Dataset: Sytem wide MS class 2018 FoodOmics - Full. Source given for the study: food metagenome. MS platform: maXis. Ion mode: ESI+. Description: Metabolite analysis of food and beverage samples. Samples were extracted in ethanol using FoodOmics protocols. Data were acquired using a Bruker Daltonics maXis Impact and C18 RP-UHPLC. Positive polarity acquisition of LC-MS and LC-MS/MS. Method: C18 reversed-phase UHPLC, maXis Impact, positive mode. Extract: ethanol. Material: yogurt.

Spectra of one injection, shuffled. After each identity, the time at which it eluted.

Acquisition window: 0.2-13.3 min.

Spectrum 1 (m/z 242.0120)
105.056,2
116.050,12 (C8H6N+)
133.052,11 (C8H7NO+•)
144.045,28 (C9H6NO+)
145.048,3
161.048,38 (C9H7NO2+•)
162.055,100 (C9H8NO2+)
163.059,9
Spectrum 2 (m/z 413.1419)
120.066,5 (C4H10NO3+ (piece *NC(C(=O)O)C(C)O))
136.062,100 (C5H6N5+ protonated adenine)
137.064,8
162.042,66 (C6H4N5O+)
163.044,7
206.050,3
216.064,4
217.065,4
218.069,2
232.027,2
250.039,4
268.050,8
281.099,27 (C9H17N2O8+)
282.101,5
286.058,2
Spectrum 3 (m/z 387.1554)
76.042,17
91.056,63
92.058,5
120.083,3
148.078,5
176.068,4
194.082,100 (C10H12NO3+)
195.086,10
Spectrum 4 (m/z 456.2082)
85.029,2
86.098,3
91.040,3
97.029,2
127.040,4
128.107,2
132.102,12 (C6H14NO2+)
143.059,3
144.101,7
145.049,4 (C6H9O4+)
160.098,2
161.069,5
164.107,3
210.113,14 (C11H16NO3+)
211.118,2
212.128,10 (C11H18NO3+)
230.139,43 (C11H20NO4+)
231.143,6
248.150,8 (C11H22NO5+)
258.134,52 (C12H20NO5+)
259.138,7
276.145,100 (C12H22NO6+)
277.148,15
392.190,3
438.197,8 (C18H32NO11+)
Spectrum 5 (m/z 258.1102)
71.076,2
86.098,19
98.985,15 (H4O4P+)
104.108,51 (C5H14NO+ choline)
125.001,100 (C2H6O4P+)
143.011,3
166.063,9 (C5H13NO3P+ (piece *P(=O)([O-])OCC[N+](C)(C)C))
184.074,58 (C5H15NO4P+ phosphocholine head group)
185.078,2
258.110,3 (precursor)
Spectrum 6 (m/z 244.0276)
106.067,3
117.058,3
119.049,13 (C8H7O+)
121.029,10 (C7H5O2+)
135.067,6
136.075,17 (C8H10NO+)
137.080,3
146.061,25 (C9H8NO+)
147.044,13 (C9H7O2+)
149.049,28 (C8H7NO2+•)
150.053,3
162.057,5
163.061,4
164.071,100 (C9H10NO2+)
165.074,13
Spectrum 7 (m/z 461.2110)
173.080,2
224.092,3
232.155,14 (C11H22NO4+)
242.100,100
243.103,10
Spectrum 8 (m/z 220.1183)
67.057,5
70.031,8
83.051,3
85.066,10 (C5H9O+)
90.056,27
95.050,25 (C6H7O+)
96.082,12 (C6H10N+)
98.025,37
103.076,6 (C5H11O2+ (piece *C(O)C(C)(C)CO))
112.077,6
113.061,14 (C6H9O2+)
116.035,8 (C4H6NO3+ (piece *C(=O)NCCC(=O)O))
124.077,100 (C7H10NO+)
125.079,5
130.066,2
130.088,2
132.043,2
142.086,33 (C7H12NO2+)
156.103,6 (C8H14NO2+)
160.098,5 (C7H14NO3+ (piece *CNC(=O)C(O)C(C)(C)CO))
166.087,4 (C9H12NO2+)
184.098,24 (C9H14NO3+)
202.108,24 (C9H16NO4+)
220.118,4 (precursor)
Spectrum 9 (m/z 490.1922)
120.082,12 (C8H10N+)
127.039,4
130.065,2
132.081,10 (C9H10N+)
143.057,2
144.082,3
145.050,2
161.069,4
166.087,17 (C9H12NO2+)
178.086,12 (C10H12NO2+)
198.090,2
244.097,9 (C14H14NO3+)
246.112,6
264.123,32
265.128,5
282.135,3
292.118,42 (C15H18NO5+)
293.121,6
310.129,100 (C15H20NO6+)
311.133,18
312.134,3
472.182,7 (C21H30NO11+)

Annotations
1 (242.0120): Likely formula C9H7NO5S ([M+H]+, ion C9H8NO5S+). (p = 0.98). RT = 1.64 min.
Ranked candidates for C9H7NO5S [M+H]+: 0.24 (2-oxo-1H-quinolin-8-yl) hydrogen sulfate, O=c1ccc2cccc(OS(=O)(=O)O)c2[nH]1; 0.10 (8-hydroxyquinolin-5-yl) hydrogen sulfate, O=S(=O)(O)Oc1ccc(O)c2ncccc12; 0.03 2,8-Quinolinediol 2-sulfate, O=S(=O)(O)Oc1ccc2cccc(O)c2n1; 0.63 not listed
2 (413.1419): [M+H]+, C15H20N6O8, CC(O)C(NC(=O)Nc1ncnc2c1ncn2C1OC(CO)C(O)C1O)C(=O)O, N6-Threonylcarbamoyladenosine [level 2]. RT = 2.13 min
3 (387.1554): [2M+H]+ of Phenylacetylglycine (C10H11NO3); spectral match. O=C(O)CNC(=O)Cc1ccccc1. RT = 2.11 min
4 (456.2082): Likely formula C18H33NO12 ([M+H]+, ion C18H34NO12+). (p = 0.98). RT = 0.35 min.
Ranked candidates for C18H33NO12 [M+H]+: 0.23 CC(C)CC(NCC1(O)OCC(O)C(OC2OC(CO)C(O)C(O)C2O)C1O)C(=O)O; 0.13 CC(C)CC(NCC1(O)OC(CO)C(OC2OC(CO)C(O)C(O)C2O)C1O)C(=O)O; 0.64 not listed
5 (258.1102): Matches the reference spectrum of Glycero-3-phosphocholine. Formula C8H20NO6P, ion [M+H]+, structure C(C[N+](C)(C)C)OP(=O)([O-])OCC(O)CO. RT = 0.27 min
6 (244.0276): Likely formula C9H9NO5S ([M+H]+, ion C9H10NO5S+). Class: Organic sulfuric acids and derivatives. (p = 0.99). RT = 0.66 min
7 (461.2110): Ion formula C18H34N2NaO10+; adduct and structure open. RT = 0.56 min
8 (220.1183): C9H17NO5, seen as [M+H]+; assigned to pantothenic acid, CC(C)(CO)C(O)C(=O)NCCC(=O)O. (p = 0.95). RT = 0.52 min.
Ranked candidates for C9H17NO5 [M+H]+: 0.95 pantothenic acid, CC(C)(CO)C(O)C(=O)NCCC(=O)O; 0.05 not listed
9 (490.1922): Likely formula C21H31NO12 ([M+H]+, ion C21H32NO12+). RT = 0.47 min.
Ranked candidates for C21H31NO12 [M+H]+: 0.24 O=C(O)C(Cc1ccccc1)NCC1(O)OCC(O)C(OC2OC(CO)C(O)C(O)C2O)C1O; 0.06 O=C(O)C(Cc1ccccc1)NCC1(O)OC(CO)C(OC2OC(CO)C(O)C(O)C2O)C1O (in silico); 0.70 not listed
